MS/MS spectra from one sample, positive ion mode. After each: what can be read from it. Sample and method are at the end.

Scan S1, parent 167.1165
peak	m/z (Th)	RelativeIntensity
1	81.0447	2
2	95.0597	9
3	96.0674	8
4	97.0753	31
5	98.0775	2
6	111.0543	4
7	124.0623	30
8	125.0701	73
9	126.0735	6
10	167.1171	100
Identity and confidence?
Ion C9H15N2O+, likely [M+H]+ of C9H14N2O; structure open. Estimated probability 1.00. RT 269 s.
Peak assignments: 95.0597: C5H7N2+; 97.0753: C5H9N2+; 111.0543: C5H7N2O+; 124.0623: C6H8N2O+•; 125.0701: C6H9N2O+; 167.1171: precursor
Possible structures for C9H14N2O [M+H]+ (probability): 3-Isobutyl-2-methoxypyrazine, COc1nccnc1CC(C)C, p=42%; 5-methyl-3-(2-methylpropyl)-1H-pyrazin-2-one, Cc1c[nH]c(=O)c(CC(C)C)n1, p=8%; 1-methyl-3-(2-methylpropyl)pyrazin-2-one, CC(C)Cc1nccn(C)c1=O, p=5%; Cc1cnc(CC(C)C)c(=O)[nH]1 (in silico), p=3%; Cc1ncc(CC(C)C)nc1O (in silico), p=3%; none of these, p=39%

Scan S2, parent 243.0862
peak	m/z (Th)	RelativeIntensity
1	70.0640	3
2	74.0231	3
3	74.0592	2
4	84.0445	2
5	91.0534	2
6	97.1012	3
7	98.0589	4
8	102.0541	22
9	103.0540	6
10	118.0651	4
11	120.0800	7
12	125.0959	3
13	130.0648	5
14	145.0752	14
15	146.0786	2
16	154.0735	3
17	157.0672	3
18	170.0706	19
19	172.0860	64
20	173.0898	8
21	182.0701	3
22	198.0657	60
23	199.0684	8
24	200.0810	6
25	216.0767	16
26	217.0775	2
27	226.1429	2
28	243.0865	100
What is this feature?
C12H10N4O2, [M+H]+: lumichrome or an isomer (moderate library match). Cc1cc2nc3[nH]c(=O)[nH]c(=O)c3nc2cc1C. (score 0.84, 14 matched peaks). RT 323 s.
Peak assignments: 91.0534: C7H7+; 103.0540: C8H7+; 118.0651: C8H8N+; 130.0648: C9H8N+; 145.0752: C9H9N2+; 170.0706: C10H8N3+; 172.0860: C10H10N3+; 182.0701: C11H8N3+; 198.0657: C11H8N3O+; 200.0810: C11H10N3O+; 216.0767: C11H10N3O2+; 243.0865: precursor

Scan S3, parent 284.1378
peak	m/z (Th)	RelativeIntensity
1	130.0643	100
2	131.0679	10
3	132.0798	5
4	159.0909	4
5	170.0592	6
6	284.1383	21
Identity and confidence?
Neutral formula C16H17N3O2 ([M+H]+); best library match cyclo(L-Trp-L-Pro), SMILES O=C1NC(Cc2c[nH]c3ccccc23)C(=O)N2CCCC12. RT 298 s.
Peak assignments: 130.0643: C9H8N+ indolylmethyl (quinolinium); 132.0798: C9H10N+ (*Cc1c[nH]c2ccccc12); 159.0909: C10H11N2+ tryptophan immonium; 170.0592: C11H8NO+; 284.1383: precursor

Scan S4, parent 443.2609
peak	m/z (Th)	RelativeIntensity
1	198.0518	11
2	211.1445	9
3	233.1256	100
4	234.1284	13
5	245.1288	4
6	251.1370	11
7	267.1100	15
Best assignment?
Ion formula C22H36N4NaO4+; adduct and structure open. Estimated probability 0.97. RT 240 s.
Peak assignments: 198.0518: C10H9NNaO2+; 245.1288: C14H17N2O2+; 267.1100: C14H16N2NaO2+

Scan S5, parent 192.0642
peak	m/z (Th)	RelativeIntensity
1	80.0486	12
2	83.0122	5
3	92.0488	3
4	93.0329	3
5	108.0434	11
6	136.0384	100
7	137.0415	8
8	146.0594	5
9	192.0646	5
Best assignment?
Ion C10H10NO3+, likely [M+H]+ of C10H9NO3; structure open. Estimated probability 0.87. RT 334 s.
Peak assignments: 80.0486: C5H6N+; 83.0122: C4H3O2+; 108.0434: C6H6NO+; 136.0384: C7H6NO2+; 146.0594: C9H8NO+; 192.0646: precursor

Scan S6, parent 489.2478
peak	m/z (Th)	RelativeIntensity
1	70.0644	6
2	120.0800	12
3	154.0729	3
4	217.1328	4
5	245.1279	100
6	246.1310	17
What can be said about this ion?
Ion formula C28H33N4O4+; adduct and structure open. Class: Carboxylic acids and derivatives. Estimated probability 1.00. RT 279 s.
Peak assignments: 70.0644: C4H8N+; 120.0800: C8H10N+; 245.1279: C14H17N2O2+

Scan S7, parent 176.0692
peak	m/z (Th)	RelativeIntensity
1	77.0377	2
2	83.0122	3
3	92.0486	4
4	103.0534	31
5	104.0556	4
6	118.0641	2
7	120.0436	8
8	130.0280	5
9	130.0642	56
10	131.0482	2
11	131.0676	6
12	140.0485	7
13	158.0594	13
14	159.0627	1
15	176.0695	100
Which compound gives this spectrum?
Ion C10H10NO2+, likely [M+H]+ of C10H9NO2; structure open. Class: Quinolines and derivatives. Estimated probability 1.00. RT 246 s.
Peak assignments: 83.0122: C4H3O2+; 92.0486: C6H6N+; 103.0534: C8H7+; 120.0436: C7H6NO+; 130.0642: C9H8N+; 131.0482: C9H7O+; 140.0485: C10H6N+; 158.0594: C10H8NO+; 176.0695: precursor
Possible structures for C10H9NO2 [M+H]+ (probability): 4-hydroxy-3-methyl-1H-quinolin-2-one, Cc1c(O)c2ccccc2[nH]c1=O, p=35%; 7-hydroxy-8-methyl-1H-quinolin-2-one, Cc1c(O)ccc2ccc(=O)[nH]c12, p=3%; none of these, p=62%

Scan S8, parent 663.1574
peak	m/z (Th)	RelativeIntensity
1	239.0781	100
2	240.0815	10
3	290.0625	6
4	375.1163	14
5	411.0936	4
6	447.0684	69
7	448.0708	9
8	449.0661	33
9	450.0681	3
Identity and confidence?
No confident match or formula. RT 275 s.

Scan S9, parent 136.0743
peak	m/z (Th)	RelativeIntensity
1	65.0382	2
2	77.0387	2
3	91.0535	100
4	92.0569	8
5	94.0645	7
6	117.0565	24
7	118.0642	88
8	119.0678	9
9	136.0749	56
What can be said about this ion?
Ion formula C8H10NO+; adduct and structure open. Estimated probability 1.00. RT 292 s.
Peak assignments: 91.0535: C7H7+; 94.0645: C6H8N+; 117.0565: C8H7N+•; 118.0642: C8H8N+; 136.0749: precursor

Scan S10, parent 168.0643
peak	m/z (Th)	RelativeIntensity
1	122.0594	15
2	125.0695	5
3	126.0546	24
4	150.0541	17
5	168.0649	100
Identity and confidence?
Ion C8H10NO3+, likely [M+H]+ of C8H9NO3; structure open. Estimated probability 0.99. RT 319 s.
Peak assignments: 122.0594: C7H8NO+; 126.0546: C6H8NO2+; 150.0541: C8H8NO2+; 168.0649: precursor

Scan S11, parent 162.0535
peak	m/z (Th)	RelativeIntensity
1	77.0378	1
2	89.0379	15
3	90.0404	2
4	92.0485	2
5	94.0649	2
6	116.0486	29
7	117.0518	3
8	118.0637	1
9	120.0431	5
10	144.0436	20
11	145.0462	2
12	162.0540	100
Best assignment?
Ion C9H8NO2+, likely [M+H]+ of C9H7NO2; structure open. Estimated probability 1.00. RT 244 s.
Peak assignments: 89.0379: C7H5+; 92.0485: C6H6N+; 116.0486: C8H6N+; 118.0637: C8H8N+; 120.0431: C7H6NO+; 144.0436: C9H6NO+; 162.0540: precursor

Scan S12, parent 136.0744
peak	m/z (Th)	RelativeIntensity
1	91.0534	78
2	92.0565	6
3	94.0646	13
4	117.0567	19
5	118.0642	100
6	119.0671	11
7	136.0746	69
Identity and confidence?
Ion formula C8H10NO+; adduct and structure open. Class: Organooxygen compounds. Estimated probability 1.00. RT 264 s.
Peak assignments: 91.0534: C7H7+; 94.0646: C6H8N+; 117.0567: C8H7N+•; 118.0642: C8H8N+; 136.0746: precursor

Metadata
Species: Burkholderia
Acquired on: impact
Sample: medium: LB; time: 48 h; strain: Burkholderia thailandensis E264; extract: ethyl acetate
Data set: Burkholderia trimethoprim LB
Tags: Burkholderia, Trimethoprim
